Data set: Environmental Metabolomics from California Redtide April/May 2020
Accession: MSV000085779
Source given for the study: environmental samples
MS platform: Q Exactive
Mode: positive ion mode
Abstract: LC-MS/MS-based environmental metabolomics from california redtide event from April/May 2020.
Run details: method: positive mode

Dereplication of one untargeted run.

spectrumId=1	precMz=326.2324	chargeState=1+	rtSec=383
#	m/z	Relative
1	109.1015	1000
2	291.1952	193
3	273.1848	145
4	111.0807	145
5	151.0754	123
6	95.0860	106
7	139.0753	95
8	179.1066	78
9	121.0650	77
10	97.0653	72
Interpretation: C18H32NO4+; most likely C18H28O4 as [M+NH4]+. No structure assigned.
Assigned peaks: 95.0860 C7H11+; 97.0653 C6H9O+; 109.1015 C8H13+; 111.0807 C7H11O+; 121.0650 C8H9O+; 139.0753 C8H11O2+; 151.0754 C9H11O2+; 179.1066 C11H15O2+; 273.1848 C18H25O2+
Candidates for C18H28O4 [M+NH4]+, with the chance of each: CC(=O)CCC=C(C)C(=O)CC12OC1(C)CC(O)CC2(C)C (in silico) 12%; none of these 88%

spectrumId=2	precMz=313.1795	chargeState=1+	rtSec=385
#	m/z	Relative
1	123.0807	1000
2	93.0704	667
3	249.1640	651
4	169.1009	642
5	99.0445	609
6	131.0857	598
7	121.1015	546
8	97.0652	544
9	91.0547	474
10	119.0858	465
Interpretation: Ion formula C20H25O3+; adduct and structure open.
Assigned peaks: 91.0547 C7H7+; 93.0704 C7H9+; 97.0652 C6H9O+; 99.0445 C5H7O2+; 119.0858 C9H11+; 131.0857 C10H11+; 169.1009 C13H13+; 249.1640 C19H21+

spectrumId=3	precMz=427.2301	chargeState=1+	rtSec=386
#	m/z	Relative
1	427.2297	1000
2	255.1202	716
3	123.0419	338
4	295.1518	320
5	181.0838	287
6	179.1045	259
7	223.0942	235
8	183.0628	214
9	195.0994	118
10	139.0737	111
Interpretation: C20H36NaO8+; most likely C20H36O8 as [M+Na]+. No structure assigned.
Assigned peaks: 123.0419 C5H8NaO2+; 139.0737 C6H12NaO2+; 179.1045 C9H16NaO2+; 181.0838 C8H14NaO3+; 183.0628 C7H12NaO4+; 195.0994 C9H16NaO3+; 223.0942 C10H16NaO4+; 255.1202 C11H20NaO5+; 295.1518 C14H24NaO5+; 427.2297 C20H36NaO8+ (precursor)

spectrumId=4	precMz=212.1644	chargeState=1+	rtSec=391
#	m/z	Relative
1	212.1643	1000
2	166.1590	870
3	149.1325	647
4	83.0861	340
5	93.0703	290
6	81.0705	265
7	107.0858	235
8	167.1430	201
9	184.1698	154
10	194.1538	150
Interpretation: Ion formula C12H22NO2+; adduct and structure open.
Assigned peaks: 81.0705 C6H9+; 83.0861 C6H11+; 93.0703 C7H9+; 107.0858 C8H11+; 149.1325 C11H17+; 166.1590 C11H20N+; 167.1430 C11H19O+; 184.1698 C11H22NO+; 194.1538 C12H20NO+; 212.1643 C12H22NO2+ (precursor)

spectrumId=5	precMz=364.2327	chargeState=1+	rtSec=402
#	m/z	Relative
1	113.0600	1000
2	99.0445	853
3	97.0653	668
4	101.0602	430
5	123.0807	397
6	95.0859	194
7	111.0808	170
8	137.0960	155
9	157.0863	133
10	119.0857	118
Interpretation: C17H34NO7+; most likely C17H30O7 as [M+NH4]+. No structure assigned.
Assigned peaks: 95.0859 C7H11+; 97.0653 C6H9O+; 99.0445 C5H7O2+; 101.0602 C5H9O2+; 111.0808 C7H11O+; 113.0600 C6H9O2+; 119.0857 C9H11+; 157.0863 C8H13O3+

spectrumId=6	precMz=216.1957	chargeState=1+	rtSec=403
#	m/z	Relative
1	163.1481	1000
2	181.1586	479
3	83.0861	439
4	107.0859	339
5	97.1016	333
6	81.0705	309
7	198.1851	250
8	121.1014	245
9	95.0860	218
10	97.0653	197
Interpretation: Ion formula C12H26NO2+; adduct and structure open.
Assigned peaks: 81.0705 C6H9+; 83.0861 C6H11+; 95.0860 C7H11+; 97.0653 C6H9O+; 97.1016 C7H13+; 107.0859 C8H11+; 163.1481 C12H19+; 181.1586 C12H21O+; 198.1851 C12H24NO+

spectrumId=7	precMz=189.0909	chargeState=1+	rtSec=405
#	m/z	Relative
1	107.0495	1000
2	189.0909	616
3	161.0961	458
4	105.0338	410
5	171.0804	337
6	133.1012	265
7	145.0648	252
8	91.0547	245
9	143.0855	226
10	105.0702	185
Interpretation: Ion formula C12H13O2+; adduct and structure open.
Assigned peaks: 91.0547 C7H7+; 105.0338 C7H5O+; 105.0702 C8H9+; 107.0495 C7H7O+; 133.1012 C10H13+; 143.0855 C11H11+; 145.0648 C10H9O+; 161.0961 C11H13O+; 171.0804 C12H11O+; 189.0909 C12H13O2+ (precursor)

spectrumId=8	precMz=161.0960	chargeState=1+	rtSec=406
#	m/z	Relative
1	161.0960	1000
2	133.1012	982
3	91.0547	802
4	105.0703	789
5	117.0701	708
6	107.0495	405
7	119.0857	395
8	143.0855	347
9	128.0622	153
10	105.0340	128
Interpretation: Ion formula C11H13O+; adduct and structure open. Co-elutes with 7, which gives this ion as a fragment: possibly formed in the source.
Assigned peaks: 91.0547 C7H7+; 105.0340 C7H5O+; 105.0703 C8H9+; 107.0495 C7H7O+; 117.0701 C9H9+; 119.0857 C9H11+; 128.0622 C10H8+•; 133.1012 C10H13+; 143.0855 C11H11+; 161.0960 C11H13O+ (precursor)
